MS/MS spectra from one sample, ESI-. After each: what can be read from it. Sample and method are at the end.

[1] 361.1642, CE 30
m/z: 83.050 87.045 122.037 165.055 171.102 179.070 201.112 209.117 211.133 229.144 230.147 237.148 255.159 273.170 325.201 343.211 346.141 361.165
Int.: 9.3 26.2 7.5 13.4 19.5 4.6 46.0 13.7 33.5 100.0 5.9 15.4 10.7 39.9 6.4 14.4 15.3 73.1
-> [M-H]- of C20H26O6: Secoisolariciresinol, COc1cc(CC(CO)C(CO)Cc2ccc(O)c(OC)c2)ccc1O, or an isomer much like it. RT 3.2 min.
Chance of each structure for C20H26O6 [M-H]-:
- 0.26 Secoisolariciresinol, COc1cc(CC(CO)C(CO)Cc2ccc(O)c(OC)c2)ccc1O
- 0.74 other
Peaks:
- 361.165: C20H25O6- precursor
- 346.141: C19H22O6-•
- 237.148: C14H21O3-
- 229.144: C12H21O4-
- 211.133: C12H19O3-
- 209.117: C12H17O3-
- 201.112: C10H17O4-
- 179.070: C10H11O3-
- 171.102: C9H15O3-
- 165.055: C9H9O3-
- 87.045: C4H7O2-
- 83.050: C5H7O-

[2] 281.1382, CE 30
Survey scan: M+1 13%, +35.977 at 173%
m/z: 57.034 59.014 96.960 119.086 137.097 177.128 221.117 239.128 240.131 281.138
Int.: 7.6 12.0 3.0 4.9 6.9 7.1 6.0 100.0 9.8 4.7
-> Composition C15H21O5-; not identified further. RT 3.2 min.
Peaks:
- 281.138: C15H21O5- precursor
- 239.128: C13H19O4- loss of C2H2O
- 221.117: C13H17O3- loss of C2H4O2
- 177.128: C12H17O-
- 137.097: C9H13O-
- 119.086: C9H11-
- 59.014: C2H3O2-
- 57.034: C3H5O-

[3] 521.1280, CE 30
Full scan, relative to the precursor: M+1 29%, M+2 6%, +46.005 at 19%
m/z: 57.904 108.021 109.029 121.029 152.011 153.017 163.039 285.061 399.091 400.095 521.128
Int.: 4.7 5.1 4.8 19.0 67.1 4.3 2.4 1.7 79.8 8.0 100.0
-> Composition C24H25O13-; not identified further. RT 3.2 min.
Peaks:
- 521.128: C24H25O13- precursor
- 399.091: C17H19O11-
- 152.011: C7H4O4-•
- 121.029: C7H5O2-
- 109.029: C6H5O2-

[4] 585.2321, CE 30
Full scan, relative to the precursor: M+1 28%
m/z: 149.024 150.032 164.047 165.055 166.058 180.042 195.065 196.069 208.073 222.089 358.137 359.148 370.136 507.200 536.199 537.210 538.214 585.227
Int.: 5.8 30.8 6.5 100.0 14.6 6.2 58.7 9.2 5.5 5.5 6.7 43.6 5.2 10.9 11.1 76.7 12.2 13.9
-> Ion C31H37O11-, likely [M-H]- of C31H38O11; structure open. RT 3.2 min.
Peaks:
- 585.227: C31H37O11- precursor
- 537.210: C30H33O9- loss of CH4O2
- 507.200: C29H31O8- loss of C2H6O3
- 359.148: C20H23O6-
- 195.065: C10H11O4-
- 165.055: C9H9O3-
- 150.032: C8H6O3-•
- 149.024: C8H5O3-

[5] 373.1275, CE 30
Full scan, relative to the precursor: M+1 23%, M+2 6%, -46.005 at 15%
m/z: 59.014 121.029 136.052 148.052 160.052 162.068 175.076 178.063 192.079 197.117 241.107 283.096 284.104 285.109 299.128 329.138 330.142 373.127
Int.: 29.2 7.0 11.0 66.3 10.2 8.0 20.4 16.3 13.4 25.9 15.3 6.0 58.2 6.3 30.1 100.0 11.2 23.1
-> Composition C20H21O7-; not identified further. RT 3.2 min.
Peaks:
- 373.127: C20H21O7- precursor
- 329.138: C19H21O5- loss of CO2
- 299.128: C18H19O4- loss of C2H2O3
- 284.104: C17H16O4-•
- 283.096: C17H15O4- loss of C3H6O3
- 241.107: C12H17O5-
- 192.079: C11H12O3-•
- 178.063: C10H10O3-•
- 175.076: C11H11O2-
- 160.052: C10H8O2-•
- 148.052: C9H8O2-•
- 136.052: C8H8O2-•
- 121.029: C7H5O2-
- 59.014: C2H3O2-

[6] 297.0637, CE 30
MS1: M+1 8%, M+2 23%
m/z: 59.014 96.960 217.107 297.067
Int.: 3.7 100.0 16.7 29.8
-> Ion C10H17O8S-, likely [M-H]- of C10H18O8S; structure open. RT 3.2 min.
Peaks:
- 297.067: C10H17O8S- precursor
- 217.107: C10H17O5- loss of SO3
- 96.960: HO4S-

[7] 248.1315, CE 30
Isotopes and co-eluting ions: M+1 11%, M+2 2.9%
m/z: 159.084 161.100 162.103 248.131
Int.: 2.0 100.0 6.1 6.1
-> Ion C11H22NO3S-, likely [M-H]- of C11H23NO3S; structure open. Likely class: Carboxylic acids and derivatives. RT 3.3 min.
Chance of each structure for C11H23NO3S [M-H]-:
- 0.48 2-amino-3-(8-hydroxyoctylsulfanyl)propanoic acid, NC(CSCCCCCCCCO)C(=O)O
- 0.03 CCCCCCC(O)CSCC(N)C(=O)O (in silico)
- 0.49 other
Peaks:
- 248.131: C11H22NO3S- precursor
- 161.100: C8H17OS- loss of C3H5NO2

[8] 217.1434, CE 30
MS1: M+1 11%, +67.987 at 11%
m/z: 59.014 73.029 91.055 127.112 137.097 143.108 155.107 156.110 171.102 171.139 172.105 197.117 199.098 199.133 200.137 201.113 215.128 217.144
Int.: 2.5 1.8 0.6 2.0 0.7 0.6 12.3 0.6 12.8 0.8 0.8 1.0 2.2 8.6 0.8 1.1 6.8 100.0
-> Composition C11H21O4-; not identified further. Likely class: Hydroxy acids and derivatives. RT 3.2 min.
Peaks:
- 217.144: C11H21O4- precursor
- 201.113: C10H17O4- loss of CH4
- 199.133: C11H19O3- loss of H2O
- 171.139: C10H19O2- loss of CH2O2
- 171.102: C9H15O3- loss of C2H6O
- 155.107: C9H15O2- loss of C2H6O2
- 143.108: C8H15O2- loss of C3H6O2
- 137.097: C9H13O- loss of C2H8O3
- 127.112: C8H15O- loss of C3H6O3
- 91.055: C7H7-
- 73.029: C3H5O2-
- 59.014: C2H3O2-

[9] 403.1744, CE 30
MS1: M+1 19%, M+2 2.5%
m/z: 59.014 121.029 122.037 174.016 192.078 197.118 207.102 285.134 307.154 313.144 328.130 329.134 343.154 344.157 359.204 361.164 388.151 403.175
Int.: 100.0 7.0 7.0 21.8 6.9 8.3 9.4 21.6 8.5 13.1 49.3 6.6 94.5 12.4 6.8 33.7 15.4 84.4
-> Composition C22H27O7-; not identified further. RT 3.3 min.
Peaks:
- 403.175: C22H27O7- precursor
- 388.151: C21H24O7-•
- 361.164: C20H25O6- loss of C2H2O
- 343.154: C20H23O5- loss of C2H4O2
- 328.130: C19H20O5-•
- 307.154: C17H23O5- loss of C5H4O2
- 285.134: C14H21O6-
- 207.102: C12H15O3-
- 197.118: C11H17O3-
- 174.016: C6H6O6-•
- 121.029: C7H5O2-
- 59.014: C2H3O2-

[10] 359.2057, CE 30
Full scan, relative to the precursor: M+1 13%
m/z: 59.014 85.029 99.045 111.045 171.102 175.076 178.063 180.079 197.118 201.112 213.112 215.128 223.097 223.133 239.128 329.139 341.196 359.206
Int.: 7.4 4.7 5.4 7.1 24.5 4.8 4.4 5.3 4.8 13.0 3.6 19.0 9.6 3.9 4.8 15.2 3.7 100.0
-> Ion C18H31O7-, likely [M-H]- of C18H32O7; structure open. RT 3.2 min.
Peaks:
- 359.206: C18H31O7- precursor
- 341.196: C18H29O6- loss of H2O
- 239.128: C13H19O4-
- 223.133: C13H19O3-
- 215.128: C11H19O4-
- 213.112: C11H17O4-
- 201.112: C10H17O4-
- 197.118: C11H17O3-
- 180.079: C10H12O3-•
- 178.063: C10H10O3-•
- 175.076: C11H11O2-
- 171.102: C9H15O3-
- 111.045: C6H7O2-
- 99.045: C5H7O2-
- 85.029: C4H5O2-
- 59.014: C2H3O2-

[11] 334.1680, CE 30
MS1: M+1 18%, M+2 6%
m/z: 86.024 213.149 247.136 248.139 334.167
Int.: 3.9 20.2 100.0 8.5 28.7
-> Ion C15H28NO5S-, likely [M-H]- of C15H29NO5S; structure open. Likely class: Carboxylic acids and derivatives. RT 3.2 min.
Peaks:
- 334.167: C15H28NO5S- precursor
- 247.136: C12H23O3S- loss of C3H5NO2
- 213.149: C12H21O3-

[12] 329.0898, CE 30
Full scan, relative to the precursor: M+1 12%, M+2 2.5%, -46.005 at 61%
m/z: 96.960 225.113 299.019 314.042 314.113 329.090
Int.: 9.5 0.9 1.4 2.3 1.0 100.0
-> Composition C11H21O9S-; not identified further. This ion alone may not settle the call. RT 3.2 min.
Peaks:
- 329.090: C11H21O9S- precursor
- 96.960: HO4S-

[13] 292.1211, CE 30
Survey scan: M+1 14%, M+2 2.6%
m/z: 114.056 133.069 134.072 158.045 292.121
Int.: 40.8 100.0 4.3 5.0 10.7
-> Ion C12H22NO5S-, likely [M-H]- of C12H23NO5S; structure open. Likely class: Carboxylic acids and derivatives. RT 3.2 min.
Peaks:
- 292.121: C12H22NO5S- precursor
- 158.045: C6H8NO4-
- 133.069: C6H13OS-
- 114.056: C5H8NO2-

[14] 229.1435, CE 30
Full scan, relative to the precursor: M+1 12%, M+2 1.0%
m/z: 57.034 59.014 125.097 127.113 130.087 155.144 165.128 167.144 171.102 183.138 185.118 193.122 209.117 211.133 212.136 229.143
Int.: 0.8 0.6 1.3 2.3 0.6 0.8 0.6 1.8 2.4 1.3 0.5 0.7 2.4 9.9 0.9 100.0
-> Composition C12H21O4-; not identified further. RT 3.2 min.
Peaks:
- 229.143: C12H21O4- precursor
- 211.133: C12H19O3- loss of H2O
- 193.122: C12H17O2- loss of 2 H2O
- 185.118: C10H17O3- loss of C2H4O
- 183.138: C11H19O2- loss of CH2O2
- 171.102: C9H15O3- loss of C3H6O
- 167.144: C11H19O- loss of CH2O3
- 165.128: C11H17O- loss of CH2O2 + H2O
- 155.144: C10H19O- loss of C2H2O3
- 127.113: C8H15O-
- 125.097: C8H13O-
- 59.014: C2H3O2-
- 57.034: C3H5O-

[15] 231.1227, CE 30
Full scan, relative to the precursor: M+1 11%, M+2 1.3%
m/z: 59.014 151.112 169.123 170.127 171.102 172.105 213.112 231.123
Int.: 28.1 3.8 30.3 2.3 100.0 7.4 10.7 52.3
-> Composition C11H19O5-; not identified further. Likely class: Hydroxy acids and derivatives. RT 3.2 min.
Peaks:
- 231.123: C11H19O5- precursor
- 213.112: C11H17O4- loss of H2O
- 171.102: C9H15O3- loss of C2H4O2
- 169.123: C10H17O2- loss of CH2O3
- 59.014: C2H3O2-

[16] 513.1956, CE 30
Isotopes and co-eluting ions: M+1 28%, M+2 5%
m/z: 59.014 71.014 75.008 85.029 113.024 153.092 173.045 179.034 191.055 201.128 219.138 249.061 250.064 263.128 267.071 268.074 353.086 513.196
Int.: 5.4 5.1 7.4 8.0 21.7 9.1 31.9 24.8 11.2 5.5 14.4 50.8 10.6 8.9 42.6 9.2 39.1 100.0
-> Ion C24H33O12-, likely [M-H]- of C24H34O12; structure open. RT 3.2 min.
Chance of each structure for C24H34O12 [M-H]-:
- 0.07 CC(C=CC1(O)C(C)=CC(=O)CC1(C)C)=CC(=O)OCC(O)COC1OC(C(=O)O)C(O)C(O)C1O (in silico)
- 0.05 CC(C=CC1(O)C(C)=CC(=O)CC1(C)C)=CC(=O)OCC(CO)OC1OC(C(=O)O)C(O)C(O)C1O (in silico)
- 0.88 other
Peaks:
- 513.196: C24H33O12- precursor
- 353.086: C16H17O9-
- 267.071: C9H15O9-
- 263.128: C15H19O4-
- 249.061: C9H13O8-
- 219.138: C14H19O2-
- 201.128: C14H17O-
- 191.055: C7H11O6-
- 179.034: C9H7O4-
- 173.045: C7H9O5-
- 153.092: C9H13O2-
- 113.024: C5H5O3-
- 85.029: C4H5O2-
- 75.008: C2H3O3-
- 71.014: C3H3O2-
- 59.014: C2H3O2-

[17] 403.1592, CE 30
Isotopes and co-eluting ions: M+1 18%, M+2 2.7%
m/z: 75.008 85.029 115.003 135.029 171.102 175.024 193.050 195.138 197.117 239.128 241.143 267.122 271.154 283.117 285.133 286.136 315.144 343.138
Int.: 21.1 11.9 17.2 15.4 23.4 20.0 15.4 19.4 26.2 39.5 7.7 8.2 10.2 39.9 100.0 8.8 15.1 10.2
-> Composition C18H27O10-; not identified further. RT 3.2 min.
Peaks:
- 343.138: C16H23O8- loss of C2H4O2
- 315.144: C15H23O7- loss of C3H4O3
- 285.133: C14H21O6-
- 283.117: C14H19O6-
- 271.154: C14H23O5-
- 267.122: C14H19O5-
- 241.143: C13H21O4-
- 239.128: C13H19O4-
- 197.117: C11H17O3-
- 195.138: C12H19O2-
- 193.050: C10H9O4-
- 175.024: C6H7O6-
- 171.102: C9H15O3-
- 135.029: C4H7O5-
- 115.003: C4H3O4-
- 85.029: C4H5O2-
- 75.008: C2H3O3-

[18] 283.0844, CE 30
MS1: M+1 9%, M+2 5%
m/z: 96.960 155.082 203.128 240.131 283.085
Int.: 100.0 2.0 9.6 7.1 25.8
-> Ion C10H19O7S-, likely [M-H]- of C10H20O7S; structure open. RT 3.2 min.
Peaks:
- 283.085: C10H19O7S- precursor
- 203.128: C10H19O4- loss of SO3
- 96.960: HO4S-

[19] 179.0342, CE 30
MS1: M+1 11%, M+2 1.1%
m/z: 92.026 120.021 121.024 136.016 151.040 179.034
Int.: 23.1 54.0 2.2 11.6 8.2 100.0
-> Composition C9H7O4-; not identified further. RT 3.2 min.
Peaks:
- 179.034: C9H7O4- precursor
- 151.040: C8H7O3- loss of CO
- 136.016: C7H4O3-•
- 120.021: C7H4O2-•
- 92.026: C6H4O-•

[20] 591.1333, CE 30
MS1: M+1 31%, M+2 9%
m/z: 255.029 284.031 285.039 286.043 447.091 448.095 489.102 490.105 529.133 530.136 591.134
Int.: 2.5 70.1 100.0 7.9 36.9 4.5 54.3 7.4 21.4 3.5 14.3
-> [M-H]- of C27H28O15; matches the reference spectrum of CC(O)(CC(=O)O)CC(=O)OCC1OC(Oc2c(-c3ccc(O)cc3)oc3cc(O)cc(O)c3c2=O)C(O)C(O)C1O. No standard was run, so an isomer is possible. Class: Lipids and lipid-like molecules / Saccharolipids. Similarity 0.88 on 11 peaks. RT 3.2 min.
Peaks:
- 591.134: C27H27O15- precursor
- 529.133: C26H25O12- loss of CH2O3
- 489.102: C23H21O12-
- 447.091: C21H19O11-
- 285.039: C15H9O6-
- 284.031: C15H8O6-•

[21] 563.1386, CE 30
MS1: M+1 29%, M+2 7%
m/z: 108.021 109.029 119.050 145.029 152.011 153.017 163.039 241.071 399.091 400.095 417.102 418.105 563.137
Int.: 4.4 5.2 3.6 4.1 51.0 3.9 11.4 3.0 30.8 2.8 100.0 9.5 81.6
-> Ion C26H27O14-, likely [M-H]- of C26H28O14; structure open. Likely class: Organooxygen compounds. RT 3.2 min.
Chance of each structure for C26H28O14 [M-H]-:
- 0.19 O=C(C=Cc1ccc(O)cc1)OCC1(O)COC(OC2C(Oc3ccc(O)c(C(=O)O)c3)OCC(O)C2O)C1O (in silico)
- 0.03 O=C(C=Cc1ccc(O)cc1)OC1(CO)COC(OC2C(Oc3ccc(O)c(C(=O)O)c3)OCC(O)C2O)C1O (in silico)
- 0.78 other
Peaks:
- 563.137: C26H27O14- precursor
- 417.102: C17H21O12-
- 399.091: C17H19O11-
- 163.039: C9H7O3-
- 152.011: C7H4O4-•
- 145.029: C9H5O2-
- 109.029: C6H5O2-

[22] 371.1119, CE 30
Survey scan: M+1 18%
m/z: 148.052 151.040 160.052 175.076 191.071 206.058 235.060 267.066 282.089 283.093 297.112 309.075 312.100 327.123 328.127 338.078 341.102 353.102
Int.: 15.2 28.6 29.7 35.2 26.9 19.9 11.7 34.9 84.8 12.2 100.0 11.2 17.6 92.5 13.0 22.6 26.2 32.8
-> Ion C20H19O7-, likely [M-H]- of C20H20O7; structure open. RT 3.3 min.
Chance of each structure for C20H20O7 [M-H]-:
- 0.15 COc1cc(C=C2C(=O)OC(c3ccc(O)c(OC)c3)C2CO)ccc1O
- 0.09 COc1cc(C2OC(=O)C3C(c4ccc(O)c(OC)c4)OCC23)ccc1O
- 0.76 other
Peaks:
- 353.102: C20H17O6- loss of H2O
- 341.102: C19H17O6- loss of CH2O
- 338.078: C19H14O6-•
- 327.123: C19H19O5- loss of CO2
- 312.100: C18H16O5-•
- 309.075: C18H13O5- loss of C2H6O2
- 297.112: C18H17O4- loss of C2H2O3
- 282.089: C17H14O4-•
- 267.066: C16H11O4-
- 235.060: C12H11O5-
- 206.058: C11H10O4-•
- 191.071: C11H11O3-
- 175.076: C11H11O2-
- 160.052: C10H8O2-•
- 151.040: C8H7O3-
- 148.052: C9H8O2-•

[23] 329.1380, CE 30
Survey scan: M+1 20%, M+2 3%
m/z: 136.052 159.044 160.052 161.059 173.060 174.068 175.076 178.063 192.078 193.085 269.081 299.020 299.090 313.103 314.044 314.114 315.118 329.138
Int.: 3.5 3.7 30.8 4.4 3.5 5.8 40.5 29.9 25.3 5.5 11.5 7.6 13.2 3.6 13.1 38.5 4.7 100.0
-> Composition C19H21O5-; not identified further. RT 3.2 min.
Peaks:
- 329.138: C19H21O5- precursor
- 314.114: C18H18O5-•
- 299.090: C17H15O5- loss of C2H6
- 269.081: C16H13O4- loss of C3H8O
- 193.085: C11H13O3-
- 192.078: C11H12O3-•
- 178.063: C10H10O3-•
- 175.076: C11H11O2-
- 174.068: C11H10O2-•
- 173.060: C11H9O2-
- 161.059: C10H9O2-
- 160.052: C10H8O2-•
- 159.044: C10H7O2-

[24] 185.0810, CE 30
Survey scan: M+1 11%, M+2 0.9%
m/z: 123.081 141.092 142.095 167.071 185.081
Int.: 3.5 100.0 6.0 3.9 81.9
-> Ion C9H13O4-, likely [M-H]- of C9H14O4; structure open. RT 3.2 min.
Chance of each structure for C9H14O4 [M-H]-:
- 0.16 1,1-Cyclopentanediacetic acid, O=C(O)CC1(CC(=O)O)CCCC1
- 0.03 2-[3-(carboxymethyl)cyclopentyl]acetic acid, O=C(O)CC1CCC(CC(=O)O)C1
- 0.81 other
Peaks:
- 185.081: C9H13O4- precursor
- 141.092: C8H13O2- loss of CO2

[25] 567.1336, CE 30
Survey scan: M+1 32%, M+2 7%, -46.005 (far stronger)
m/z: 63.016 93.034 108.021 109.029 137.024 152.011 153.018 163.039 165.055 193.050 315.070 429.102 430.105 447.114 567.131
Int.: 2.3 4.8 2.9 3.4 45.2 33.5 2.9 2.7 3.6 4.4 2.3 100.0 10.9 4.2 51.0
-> Composition C25H27O15-; not identified further. RT 3.2 min.
Peaks:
- 567.131: C25H27O15- precursor
- 447.114: C18H23O13-
- 429.102: C18H21O12-
- 193.050: C10H9O4-
- 152.011: C7H4O4-•
- 137.024: C7H5O3-
- 93.034: C6H5O-

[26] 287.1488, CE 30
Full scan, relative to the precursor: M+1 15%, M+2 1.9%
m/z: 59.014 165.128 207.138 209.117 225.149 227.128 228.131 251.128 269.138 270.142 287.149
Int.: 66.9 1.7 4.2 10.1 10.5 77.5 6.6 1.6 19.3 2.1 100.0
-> Composition C14H23O6-; not identified further. RT 3.2 min.
Peaks:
- 287.149: C14H23O6- precursor
- 269.138: C14H21O5- loss of H2O
- 227.128: C12H19O4- loss of C2H4O2
- 225.149: C13H21O3- loss of CH2O3
- 209.117: C12H17O3- loss of C2H6O3
- 207.138: C13H19O2- loss of CH4O4
- 59.014: C2H3O2-

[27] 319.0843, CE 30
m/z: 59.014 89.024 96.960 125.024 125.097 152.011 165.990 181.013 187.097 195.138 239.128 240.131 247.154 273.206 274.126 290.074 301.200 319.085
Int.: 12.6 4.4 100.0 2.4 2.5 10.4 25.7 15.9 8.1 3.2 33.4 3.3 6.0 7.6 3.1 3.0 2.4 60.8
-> Ion C13H19O7S-, likely [M-H]- of C13H20O7S; structure open. RT 3.2 min.
Peaks:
- 319.085: C13H19O7S- precursor
- 239.128: C13H19O4- loss of SO3
- 187.097: C9H15O4-
- 181.013: C8H5O5-
- 152.011: C7H4O4-•
- 96.960: HO4S-
- 89.024: C3H5O3-
- 59.014: C2H3O2-

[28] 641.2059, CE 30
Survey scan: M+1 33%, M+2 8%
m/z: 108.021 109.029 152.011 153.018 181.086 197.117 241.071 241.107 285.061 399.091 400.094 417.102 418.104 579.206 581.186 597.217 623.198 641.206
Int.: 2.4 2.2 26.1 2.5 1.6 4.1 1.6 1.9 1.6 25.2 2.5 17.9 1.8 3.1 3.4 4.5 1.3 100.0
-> Composition C29H37O16-; not identified further. RT 3.2 min.
Peaks:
- 641.206: C29H37O16- precursor
- 597.217: C28H37O14- loss of CO2
- 581.186: C27H33O14- loss of C2H4O2
- 579.206: C28H35O13- loss of CH2O3
- 417.102: C17H21O12-
- 399.091: C17H19O11-
- 285.061: C12H13O8-
- 241.107: C12H17O5-
- 241.071: C11H13O6-
- 197.117: C11H17O3-
- 181.086: C10H13O3-
- 153.018: C7H5O4-
- 152.011: C7H4O4-•
- 109.029: C6H5O2-

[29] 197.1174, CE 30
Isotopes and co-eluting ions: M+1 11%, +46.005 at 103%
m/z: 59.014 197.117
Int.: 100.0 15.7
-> Composition C11H17O3-; not identified further. Possibly formed in the source. RT 3.2 min.
Peaks:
- 197.117: C11H17O3- precursor
- 59.014: C2H3O2-

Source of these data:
Source: Medicago sativa (alfalfa silage)
Instrument: Thermo Orbitrap Exploris 120
Treatment: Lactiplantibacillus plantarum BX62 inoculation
Method: negative mode
Material: alfalfa silage
Sample metadata: factor: BX62 inoculation; sample source: BX62 Silage
Project: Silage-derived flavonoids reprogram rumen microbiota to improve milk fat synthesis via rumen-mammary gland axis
